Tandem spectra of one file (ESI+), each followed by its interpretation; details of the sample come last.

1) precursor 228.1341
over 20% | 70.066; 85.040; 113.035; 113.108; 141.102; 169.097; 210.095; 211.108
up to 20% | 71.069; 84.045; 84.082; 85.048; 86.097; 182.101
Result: Likely formula C10H17N3O3 ([M+H]+, ion C10H18N3O3+). Likely class: Carboxylic acids and derivatives. Confidence 0.87. It comes off at 7.1 min.
Assigned peaks: m/z 70.066 C4H8N+ | m/z 84.045 C4H6NO+ | m/z 85.040 C3H5N2O+ | m/z 113.035 C4H5N2O2+ | m/z 113.108 C6H13N2+ | m/z 141.102 C7H13N2O+ (C3H5NO2 lost) | m/z 169.097 C8H13N2O2+ (C2H5NO lost) | m/z 211.108 C10H15N2O3+ (NH3 lost)
Possible structures for C10H17N3O3 [M+H]+ (probability): 39% Cordycedipeptide A, CCC(C)C1NC(=O)C(CC(N)=O)NC1=O | 20% CC(C)CC1NC(=O)C(CC(N)=O)NC1=O | 41% not listed

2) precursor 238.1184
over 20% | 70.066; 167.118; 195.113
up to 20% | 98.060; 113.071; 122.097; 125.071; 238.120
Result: Composition C11H16N3O3+; not identified further. Confidence 0.91. It comes off at 7.1 min.
Assigned peaks: m/z 70.066 C4H8N+ | m/z 98.060 C5H8NO+ | m/z 125.071 C6H9N2O+ | m/z 167.118 C9H15N2O+ (C2HNO2 lost) | m/z 195.113 C10H15N2O2+ (HNCO lost) | m/z 238.120 precursor

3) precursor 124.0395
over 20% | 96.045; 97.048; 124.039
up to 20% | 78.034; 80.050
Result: Likely formula C6H5NO2 ([M+H]+, ion C6H6NO2+). Confidence 0.93. It comes off at 7.1 min.
Assigned peaks: m/z 80.050 C5H6N+ (CO2 lost) | m/z 96.045 C5H6NO+ (CO lost) | m/z 124.039 precursor
Possible structures for C6H5NO2 [M+H]+ (probability): 36% nicotinic acid, O=C(O)c1cccnc1 | 3% Isonicotinic acid, O=C(O)c1ccncc1 | 61% not listed

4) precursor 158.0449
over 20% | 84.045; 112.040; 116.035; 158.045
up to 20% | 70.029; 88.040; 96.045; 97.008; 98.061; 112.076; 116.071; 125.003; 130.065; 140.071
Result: Composition C6H8NO4+; not identified further. Confidence 0.99. It comes off at 7.2 min.
Assigned peaks: m/z 70.029 C3H4NO+ (C3H4O3 lost) | m/z 84.045 C4H6NO+ (C2H2O3 lost) | m/z 88.040 C3H6NO2+ (C3H2O2 lost) | m/z 96.045 C5H6NO+ (CH2O3 lost) | m/z 112.040 C5H6NO2+ (CH2O2 lost) | m/z 116.035 C4H6NO3+ (C2H2O lost) | m/z 158.045 precursor
Possible structures (probability): 8% 3-hydroxy-2-(2-oxopropanoylamino)propanoic acid, CC(=O)C(=O)NC(CO)C(=O)O as [M+H-H2O]+ | 8% 2-(ethynylamino)butanedioic acid, C#CNC(CC(=O)O)C(=O)O as [M+H]+ | 4% Clavam-2-carboxylate, O=C(O)C1CN2C(=O)CC2O1 as [M+H]+ | 80% not listed

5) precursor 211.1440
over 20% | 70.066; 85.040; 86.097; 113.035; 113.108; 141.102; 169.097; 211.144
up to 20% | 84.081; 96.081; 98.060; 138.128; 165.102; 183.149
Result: Composition C11H19N2O2+; not identified further. Confidence 1.00. It comes off at 7.2 min.
Assigned peaks: m/z 70.066 C4H8N+ | m/z 84.081 C5H10N+ | m/z 85.040 C3H5N2O+ | m/z 86.097 C5H12N+ | m/z 96.081 C6H10N+ | m/z 98.060 C5H8NO+ | m/z 113.035 C4H5N2O2+ (C7H14 lost) | m/z 113.108 C6H13N2+ (C5H6O2 lost) | m/z 138.128 C9H16N+ (C2H3NO2 lost) | m/z 141.102 C7H13N2O+ (C4H6O lost) | m/z 165.102 C9H13N2O+ (C2H6O lost) | m/z 169.097 C8H13N2O2+ (C3H6 lost) | m/z 183.149 C10H19N2O+ (CO lost) | m/z 211.144 precursor

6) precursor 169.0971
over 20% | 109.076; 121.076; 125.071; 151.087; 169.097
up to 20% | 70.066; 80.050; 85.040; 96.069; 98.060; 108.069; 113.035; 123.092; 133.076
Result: Composition C8H13N2O2+; not identified further. Likely class: Diazines. Possibly formed in the source. Confidence 1.00. It comes off at 7.2 min.
Assigned peaks: m/z 70.066 C4H8N+ (C4H5NO2 lost) | m/z 85.040 C3H5N2O+ (C5H8O lost) | m/z 109.076 C6H9N2+ (C2H4O2 lost) | m/z 121.076 C7H9N2+ (CH4O2 lost) | m/z 125.071 C6H9N2O+ (C2H4O lost) | m/z 133.076 C8H9N2+ (2 H2O lost) | m/z 151.087 C8H11N2O+ (H2O lost) | m/z 169.097 precursor

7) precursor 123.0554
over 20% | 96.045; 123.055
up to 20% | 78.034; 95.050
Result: Likely formula C6H6N2O ([M+H]+, ion C6H7N2O+). Confidence 0.99. It comes off at 7.2 min.
Assigned peaks: m/z 96.045 C5H6NO+ (HCN lost) | m/z 123.055 precursor
Possible structures for C6H6N2O [M+H]+ (probability): 25% Nicotinamide, NC(=O)c1cccnc1 | 11% Picolinamide, NC(=O)c1ccccn1 | 64% not listed

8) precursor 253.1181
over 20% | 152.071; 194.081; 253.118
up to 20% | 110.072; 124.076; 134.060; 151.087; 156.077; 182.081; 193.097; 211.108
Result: Likely formula C12H16N2O4 ([M+H]+, ion C12H17N2O4+). Likely class: Pyridines and derivatives. Confidence 0.97. It comes off at 7.4 min.
Assigned peaks: m/z 124.076 C7H10NO+ | m/z 134.060 C8H8NO+ | m/z 151.087 C8H11N2O+ | m/z 152.071 C8H10NO2+ | m/z 182.081 C9H12NO3+ (C3H5NO lost) | m/z 193.097 C10H13N2O2+ (C2H4O2 lost) | m/z 194.081 C10H12NO3+ (C2H5NO lost) | m/z 253.118 precursor
Possible structures for C12H16N2O4 [M+H]+ (probability): 20% CC(=O)NCc1c(COC(C)=O)cnc(C)c1O (in silico) | 3% CC(=O)NCc1c(CO)cnc(C)c1OC(C)=O | 77% not listed

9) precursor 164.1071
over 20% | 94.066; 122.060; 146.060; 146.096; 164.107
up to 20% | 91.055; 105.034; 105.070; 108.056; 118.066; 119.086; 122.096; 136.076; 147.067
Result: Composition C10H14NO+; not identified further. Confidence 1.00. It comes off at 7.4 min.
Assigned peaks: m/z 91.055 C7H7+ (C3H7NO lost) | m/z 94.066 C6H8N+ (C4H6O lost) | m/z 105.034 C7H5O+ (C3H9N lost) | m/z 105.070 C8H9+ (C2H5NO lost) | m/z 118.066 C8H8N+ (C2H6O lost) | m/z 119.086 C9H11+ (CH3NO lost) | m/z 122.060 C7H8NO+ (C3H6 lost) | m/z 122.096 C8H12N+ (C2H2O lost) | m/z 136.076 C8H10NO+ (C2H4 lost) | m/z 146.096 C10H12N+ (H2O lost) | m/z 164.107 precursor

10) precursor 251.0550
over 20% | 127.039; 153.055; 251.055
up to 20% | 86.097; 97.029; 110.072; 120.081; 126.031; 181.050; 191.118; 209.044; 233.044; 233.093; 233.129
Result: Likely formula C12H10O6 ([M+H]+, ion C12H11O6+). Confidence 0.95. It comes off at 7.4 min.
Assigned peaks: m/z 127.039 C6H7O3+ | m/z 153.055 C8H9O3+ (C4H2O3 lost) | m/z 181.050 C9H9O4+ (C3H2O2 lost) | m/z 209.044 C10H9O5+ (C2H2O lost) | m/z 251.055 precursor
Possible structures for C12H10O6 [M+H]+ (probability): 8% Diphlorethol, Oc1cc(O)cc(Oc2c(O)cc(O)cc2O)c1 | 4% Oc1cc(O)cc(OOc2cc(O)cc(O)c2)c1 (in silico) | 88% not listed

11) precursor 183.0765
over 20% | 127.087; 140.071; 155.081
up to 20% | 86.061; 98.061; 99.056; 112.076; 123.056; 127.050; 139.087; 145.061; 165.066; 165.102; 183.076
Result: Composition C8H11N2O3+; not identified further. Confidence 1.00. It comes off at 7.5 min.
Assigned peaks: m/z 86.061 C4H8NO+ (C4H3NO2 lost) | m/z 98.061 C5H8NO+ (C3H3NO2 lost) | m/z 99.056 C4H7N2O+ (C4H4O2 lost) | m/z 112.076 C6H10NO+ (C2HNO2 lost) | m/z 123.056 C6H7N2O+ (C2H4O2 lost) | m/z 127.050 C5H7N2O2+ (C3H4O lost) | m/z 127.087 C6H11N2O+ (C2O2 lost) | m/z 139.087 C7H11N2O+ (CO2 lost) | m/z 140.071 C7H10NO2+ (HNCO lost) | m/z 145.061 C5H9N2O3+ (C3H2 lost) | m/z 155.081 C7H11N2O2+ (CO lost) | m/z 165.066 C8H9N2O2+ (H2O lost) | m/z 183.076 precursor

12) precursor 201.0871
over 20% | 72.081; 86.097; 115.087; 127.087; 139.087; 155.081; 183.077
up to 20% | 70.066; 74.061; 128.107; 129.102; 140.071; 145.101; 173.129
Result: Composition C8H13N2O4+; not identified further. Confidence 0.99. It comes off at 7.5 min.
Assigned peaks: m/z 70.066 C4H8N+ | m/z 72.081 C4H10N+ | m/z 74.061 C3H8NO+ | m/z 86.097 C5H12N+ | m/z 115.087 C5H11N2O+ (C3H2O3 lost) | m/z 127.087 C6H11N2O+ (C2H2O3 lost) | m/z 129.102 C6H13N2O+ (C2O3 lost) | m/z 139.087 C7H11N2O+ (CH2O3 lost) | m/z 140.071 C7H10NO2+ (CH3NO2 lost) | m/z 155.081 C7H11N2O2+ (CH2O2 lost) | m/z 183.077 C8H11N2O3+ (H2O lost)

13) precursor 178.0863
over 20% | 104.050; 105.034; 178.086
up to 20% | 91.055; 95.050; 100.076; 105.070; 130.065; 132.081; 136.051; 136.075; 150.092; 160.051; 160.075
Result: Composition C10H12NO2+; not identified further. Likely class: Benzene and substituted derivatives. Confidence 1.00. It comes off at 7.5 min.
Assigned peaks: m/z 95.050 C6H7O+ (C4H5NO lost) | m/z 104.050 C7H6N+ (C3H6O2 lost) | m/z 105.034 C7H5O+ (C3H7NO lost) | m/z 130.065 C9H8N+ (CH4O2 lost) | m/z 132.081 C9H10N+ (CH2O2 lost) | m/z 136.075 C8H10NO+ (C2H2O lost) | m/z 150.092 C9H12NO+ (CO lost) | m/z 160.075 C10H10NO+ (H2O lost) | m/z 178.086 precursor

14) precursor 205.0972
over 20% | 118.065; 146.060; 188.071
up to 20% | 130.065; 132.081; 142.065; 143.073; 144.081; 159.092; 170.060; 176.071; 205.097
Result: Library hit: Tryptophan; C11H12N2O2; [M+H]+; NC(Cc1c[nH]c2ccccc12)C(=O)O. The isomer O=C(O)CNCc1c[nH]c2ccccc12 fits about as well. It comes off at 7.6 min.
Assigned peaks: m/z 118.065 C8H8N+ (C3H5NO2 lost) | m/z 130.065 C9H8N+ (C2H5NO2 lost) | m/z 132.081 C9H10N+ (C2H3NO2 lost) | m/z 142.065 C10H8N+ (CH5NO2 lost) | m/z 144.081 C10H10N+ (CH3NO2 lost) | m/z 146.060 C9H8NO+ (C2H5NO lost) | m/z 159.092 C10H11N2+ (CH2O2 lost) | m/z 170.060 C11H8NO+ (H2O + NH3 lost) | m/z 188.071 C11H10NO2+ (NH3 lost) | m/z 205.097 precursor

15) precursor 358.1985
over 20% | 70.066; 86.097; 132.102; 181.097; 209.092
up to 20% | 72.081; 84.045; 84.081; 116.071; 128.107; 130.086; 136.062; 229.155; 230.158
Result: Likely formula C16H27N3O6 ([M+H]+, ion C16H28N3O6+). Confidence 0.96. It comes off at 7.6 min.
Assigned peaks: m/z 70.066 C4H8N+ | m/z 72.081 C4H10N+ | m/z 84.045 C4H6NO+ | m/z 84.081 C5H10N+ | m/z 86.097 C5H12N+ | m/z 116.071 C5H10NO2+ | m/z 128.107 C7H14NO+ | m/z 130.086 C6H12NO2+ | m/z 132.102 C6H14NO2+ | m/z 181.097 C9H13N2O2+ | m/z 209.092 C10H13N2O3+ | m/z 229.155 C11H21N2O3+
Possible structures for C16H27N3O6 [M+H]+ (probability): 15% Glu-Pro-Ile, CCC(C)C(NC(=O)C1CCCN1C(=O)C(N)CCC(=O)O)C(=O)O | 8% Glu-Pro-Leu, CC(C)CC(NC(=O)C1CCCN1C(=O)C(N)CCC(=O)O)C(=O)O | 6% Glu-Ile-Pro, CCC(C)C(NC(=O)C(N)CCC(=O)O)C(=O)N1CCCC1C(=O)O | 71% not listed

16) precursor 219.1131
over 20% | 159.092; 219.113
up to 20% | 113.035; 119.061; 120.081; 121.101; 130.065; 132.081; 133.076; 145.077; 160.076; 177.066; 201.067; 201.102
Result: Composition C12H15N2O2+; not identified further. Confidence 1.00. It comes off at 7.6 min.
Assigned peaks: m/z 113.035 C4H5N2O2+ | m/z 119.061 C7H7N2+ | m/z 120.081 C8H10N+ (C4H5NO2 lost) | m/z 121.101 C9H13+ (C3H2N2O2 lost) | m/z 130.065 C9H8N+ (C3H7NO2 lost) | m/z 132.081 C9H10N+ (C3H5NO2 lost) | m/z 133.076 C8H9N2+ (C4H6O2 lost) | m/z 145.077 C9H9N2+ (C3H6O2 lost) | m/z 159.092 C10H11N2+ (C2H4O2 lost) | m/z 160.076 C10H10NO+ (C2H5NO lost) | m/z 177.066 C9H9N2O2+ (C3H6 lost) | m/z 201.102 C12H13N2O+ (H2O lost) | m/z 219.113 precursor

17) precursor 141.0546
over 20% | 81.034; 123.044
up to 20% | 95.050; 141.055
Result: Likely formula C7H8O3 ([M+H]+, ion C7H9O3+). Confidence 0.95. It comes off at 7.7 min.
Assigned peaks: m/z 81.034 C5H5O+ (C2H4O2 lost) | m/z 95.050 C6H7O+ (CH2O2 lost) | m/z 123.044 C7H7O2+ (H2O lost) | m/z 141.055 precursor

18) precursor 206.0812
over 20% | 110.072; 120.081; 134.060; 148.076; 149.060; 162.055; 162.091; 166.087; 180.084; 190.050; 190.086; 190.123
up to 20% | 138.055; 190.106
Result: Composition C11H12NO3+; not identified further. Confidence 0.99. It comes off at 7.7 min.
Assigned peaks: m/z 120.081 C8H10N+ (C3H2O3 lost) | m/z 134.060 C8H8NO+ (C3H4O2 lost) | m/z 138.055 C7H8NO2+ (C4H4O lost) | m/z 148.076 C9H10NO+ (C2H2O2 lost) | m/z 149.060 C9H9O2+ (C2H3NO lost) | m/z 162.055 C9H8NO2+ (C2H4O lost) | m/z 162.091 C10H12NO+ (CO2 lost) | m/z 190.050 C10H8NO3+ (CH4 lost)

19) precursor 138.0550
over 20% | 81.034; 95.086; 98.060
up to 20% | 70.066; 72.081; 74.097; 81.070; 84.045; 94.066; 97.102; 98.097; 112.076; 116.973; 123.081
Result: Composition C7H8NO2+; not identified further. Confidence 0.96. It comes off at 7.8 min.
Assigned peaks: m/z 81.034 C5H5O+ (C2H3NO lost) | m/z 84.045 C4H6NO+ (C3H2O lost) | m/z 94.066 C6H8N+ (CO2 lost)

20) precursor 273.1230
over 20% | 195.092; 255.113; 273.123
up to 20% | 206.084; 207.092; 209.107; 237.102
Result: Likely formula C15H16N2O3 ([M+H]+, ion C15H17N2O3+). Confidence 0.95. It comes off at 7.8 min.
Assigned peaks: m/z 195.092 C13H11N2+ (C2H6O3 lost) | m/z 209.107 C14H13N2+ (CH2O2 + H2O lost) | m/z 237.102 C15H13N2O+ (2 H2O lost) | m/z 255.113 C15H15N2O2+ (H2O lost) | m/z 273.123 precursor
Possible structures for C15H16N2O3 [M+H]+ (probability): 19% OCC(O)C(O)Cc1nccc2c1[nH]c1ccccc12 (in silico) | 4% 4-(9H-Pyrido[3,4-b]indol-1-yl)-1,2,4-butanetriol, OCC(O)CC(O)c1nccc2c1[nH]c1ccccc12 | 77% not listed

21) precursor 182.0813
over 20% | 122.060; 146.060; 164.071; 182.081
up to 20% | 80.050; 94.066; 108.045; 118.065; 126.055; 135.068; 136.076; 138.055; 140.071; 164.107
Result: Composition C9H12NO3+; not identified further. Confidence 1.00. It comes off at 7.8 min.
Assigned peaks: m/z 80.050 C5H6N+ | m/z 94.066 C6H8N+ (C3H4O3 lost) | m/z 108.045 C6H6NO+ (C3H6O2 lost) | m/z 118.065 C8H8N+ (CH2O2 + H2O lost) | m/z 122.060 C7H8NO+ (C2H4O2 lost) | m/z 126.055 C6H8NO2+ (C3H4O lost) | m/z 136.076 C8H10NO+ (CH2O2 lost) | m/z 138.055 C7H8NO2+ (C2H4O lost) | m/z 140.071 C7H10NO2+ (C2H2O lost) | m/z 146.060 C9H8NO+ (2 H2O lost) | m/z 164.071 C9H10NO2+ (H2O lost) | m/z 182.081 precursor

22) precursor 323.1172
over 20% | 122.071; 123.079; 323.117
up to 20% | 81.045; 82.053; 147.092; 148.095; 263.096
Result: Composition C14H19N4O3S+; not identified further. Confidence 0.92. It comes off at 7.8 min.
Assigned peaks: m/z 81.045 C4H5N2+ | m/z 122.071 C6H8N3+ | m/z 123.079 C6H9N3+• | m/z 147.092 C9H11N2+ | m/z 323.117 precursor
Possible structures (probability): 25% Cc1ncc(C[n+]2csc(CCOC(=O)CO)c2C)c(N)n1 as [M]+ | 4% CC(=O)OCCc1sc(=O)n(Cc2cnc(C)nc2N)c1C as [M+H]+ (in silico) | 71% not listed

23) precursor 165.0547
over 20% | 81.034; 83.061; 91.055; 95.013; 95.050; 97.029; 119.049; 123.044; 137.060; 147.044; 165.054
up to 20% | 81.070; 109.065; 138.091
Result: Composition C9H9O3+; not identified further. Confidence 1.00. It comes off at 7.9 min.
Assigned peaks: m/z 81.034 C5H5O+ (C4H4O2 lost) | m/z 81.070 C6H9+ (C3O3 lost) | m/z 91.055 C7H7+ (C2H2O3 lost) | m/z 95.013 C5H3O2+ (C4H6O lost) | m/z 95.050 C6H7O+ (C3H2O2 lost) | m/z 97.029 C5H5O2+ (C4H4O lost) | m/z 109.065 C7H9O+ (C2O2 lost) | m/z 119.049 C8H7O+ (CH2O2 lost) | m/z 123.044 C7H7O2+ (C2H2O lost) | m/z 137.060 C8H9O2+ (CO lost) | m/z 147.044 C9H7O2+ (H2O lost) | m/z 165.054 precursor

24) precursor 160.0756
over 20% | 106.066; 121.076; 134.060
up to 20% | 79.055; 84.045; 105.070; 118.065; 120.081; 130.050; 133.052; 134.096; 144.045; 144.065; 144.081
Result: Composition C10H10NO+; not identified further. Confidence 1.00. It comes off at 7.9 min.
Assigned peaks: m/z 79.055 C6H7+ (C4H3NO lost) | m/z 84.045 C4H6NO+ (C6H4 lost) | m/z 105.070 C8H9+ (C2HNO lost) | m/z 106.066 C7H8N+ (C3H2O lost) | m/z 118.065 C8H8N+ (C2H2O lost) | m/z 133.052 C8H7NO+• | m/z 134.060 C8H8NO+ (C2H2 lost) | m/z 144.045 C9H6NO+ (CH4 lost)

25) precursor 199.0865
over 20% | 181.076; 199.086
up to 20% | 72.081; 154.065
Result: Likely formula C12H10N2O ([M+H]+, ion C12H11N2O+). Confidence 0.97. It comes off at 7.9 min.
Assigned peaks: m/z 154.065 C11H8N+ (CH3NO lost) | m/z 181.076 C12H9N2+ (H2O lost) | m/z 199.086 precursor
Possible structures for C12H10N2O [M+H]+ (probability): 18% OCc1nccc2c1[nH]c1ccccc12 | 9% 9H-pyrido[3,4-b]indol-3-ylmethanol, OCc1cc2c(cn1)[nH]c1ccccc12 | 73% not listed

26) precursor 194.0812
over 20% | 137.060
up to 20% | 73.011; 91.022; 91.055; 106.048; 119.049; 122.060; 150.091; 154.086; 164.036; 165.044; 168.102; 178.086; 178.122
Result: Composition C10H12NO3+; not identified further. Confidence 0.99. It comes off at 7.9 min.
Assigned peaks: m/z 91.055 C7H7+ | m/z 119.049 C8H7O+ (C2H5NO2 lost) | m/z 122.060 C7H8NO+ (C3H4O2 lost) | m/z 137.060 C8H9O2+ (C2H3NO lost) | m/z 150.091 C9H12NO+ (CO2 lost)

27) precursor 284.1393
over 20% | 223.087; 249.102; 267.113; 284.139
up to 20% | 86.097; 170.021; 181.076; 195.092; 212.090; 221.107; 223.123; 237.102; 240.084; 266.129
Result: Composition C16H18N3O2+; not identified further. Confidence 1.00. It comes off at 8.0 min.
Assigned peaks: m/z 86.097 C5H12N+ | m/z 181.076 C12H9N2+ | m/z 195.092 C13H11N2+ (C3H7NO2 lost) | m/z 221.107 C15H13N2+ (CH5NO2 lost) | m/z 223.087 C14H11N2O+ (C2H7NO lost) | m/z 223.123 C15H15N2+ (CH3NO2 lost) | m/z 237.102 C15H13N2O+ (CH5NO lost) | m/z 249.102 C16H13N2O+ (H2O + NH3 lost) | m/z 266.129 C16H16N3O+ (H2O lost) | m/z 267.113 C16H15N2O2+ (NH3 lost) | m/z 284.139 precursor

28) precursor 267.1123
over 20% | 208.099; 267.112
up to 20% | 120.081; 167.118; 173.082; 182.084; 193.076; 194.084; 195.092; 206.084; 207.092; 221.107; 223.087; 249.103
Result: Ion formula probably C16H15N2O2+. Confidence 0.86. It comes off at 8.0 min.
Assigned peaks: m/z 120.081 C8H10N+ | m/z 182.084 C12H10N2+• | m/z 193.076 C13H9N2+ (C3H6O2 lost) | m/z 195.092 C13H11N2+ (C3H4O2 lost) | m/z 206.084 C14H10N2+• | m/z 207.092 C14H11N2+ (C2H4O2 lost) | m/z 208.099 C14H12N2+• | m/z 221.107 C15H13N2+ (CH2O2 lost) | m/z 223.087 C14H11N2O+ (C2H4O lost) | m/z 249.103 C16H13N2O+ (H2O lost) | m/z 267.112 precursor

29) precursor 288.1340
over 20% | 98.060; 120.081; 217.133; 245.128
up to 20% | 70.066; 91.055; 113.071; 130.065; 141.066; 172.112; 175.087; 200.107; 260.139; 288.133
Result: Ion formula probably C15H18N3O3+. Confidence 0.79. It comes off at 8.1 min.
Assigned peaks: m/z 70.066 C4H8N+ | m/z 91.055 C7H7+ | m/z 98.060 C5H8NO+ | m/z 113.071 C5H9N2O+ | m/z 120.081 C8H10N+ | m/z 130.065 C9H8N+ | m/z 141.066 C6H9N2O2+ | m/z 172.112 C12H14N+ | m/z 175.087 C10H11N2O+ | m/z 200.107 C13H14NO+ (C2H4N2O2 lost) | m/z 217.133 C13H17N2O+ (C2HNO2 lost) | m/z 245.128 C14H17N2O2+ (HNCO lost) | m/z 260.139 C14H18N3O2+ (CO lost) | m/z 288.133 precursor

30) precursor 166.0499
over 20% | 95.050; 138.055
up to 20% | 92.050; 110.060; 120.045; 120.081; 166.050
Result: Composition C8H8NO3+; not identified further. Confidence 0.99. It comes off at 8.1 min.
Assigned peaks: m/z 95.050 C6H7O+ (C2HNO2 lost) | m/z 110.060 C6H8NO+ (C2O2 lost) | m/z 138.055 C7H8NO2+ (CO lost) | m/z 166.050 precursor

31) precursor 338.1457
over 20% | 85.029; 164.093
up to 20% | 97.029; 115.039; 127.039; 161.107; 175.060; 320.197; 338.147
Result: Likely formula C14H19N5O5 ([M+H]+, ion C14H20N5O5+). Confidence 0.99. It comes off at 8.1 min.
Assigned peaks: m/z 85.029 C4H5O2+ | m/z 97.029 C5H5O2+ | m/z 127.039 C6H7O3+ | m/z 161.107 C10H13N2+ | m/z 175.060 C7H11O5+ | m/z 338.147 precursor

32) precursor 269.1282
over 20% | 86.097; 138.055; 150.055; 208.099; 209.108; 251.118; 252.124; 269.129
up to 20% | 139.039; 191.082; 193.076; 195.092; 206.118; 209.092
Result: Ion formula probably C16H17N2O2+. Confidence 0.63. It comes off at 8.2 min.
Assigned peaks: m/z 138.055 C7H8NO2+ | m/z 150.055 C8H8NO2+ | m/z 191.082 C10H11N2O2+ (C6H6 lost) | m/z 193.076 C13H9N2+ (C3H8O2 lost) | m/z 195.092 C13H11N2+ (C3H6O2 lost) | m/z 208.099 C14H12N2+• | m/z 209.108 C14H13N2+ (C2H4O2 lost) | m/z 251.118 C16H15N2O+ (H2O lost) | m/z 269.129 precursor

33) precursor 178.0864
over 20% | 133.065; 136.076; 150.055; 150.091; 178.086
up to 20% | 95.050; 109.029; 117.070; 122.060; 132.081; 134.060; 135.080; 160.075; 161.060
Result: Composition C10H12NO2+; not identified further. Confidence 0.97. It comes off at 8.2 min.
Assigned peaks: m/z 95.050 C6H7O+ (C4H5NO lost) | m/z 109.029 C6H5O2+ (C4H7N lost) | m/z 117.070 C9H9+ (CH3NO2 lost) | m/z 122.060 C7H8NO+ (C3H4O lost) | m/z 132.081 C9H10N+ (CH2O2 lost) | m/z 133.065 C9H9O+ (CH3NO lost) | m/z 134.060 C8H8NO+ (C2H4O lost) | m/z 135.080 C9H11O+ (HNCO lost) | m/z 136.076 C8H10NO+ (C2H2O lost) | m/z 150.055 C8H8NO2+ (C2H4 lost) | m/z 150.091 C9H12NO+ (CO lost) | m/z 160.075 C10H10NO+ (H2O lost) | m/z 161.060 C10H9O2+ (NH3 lost) | m/z 178.086 precursor

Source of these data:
Organism or sample type: Streptomyces scabiei
Instrument: Q Exactive
Sample: genotype: wild type; extract: ethyl acetate; strain: 87.22; medium: modified MYM agar
Dataset: Streptomyces scabiei 87.22 MYMm/YMSm/OBA positive and negative ionization mode
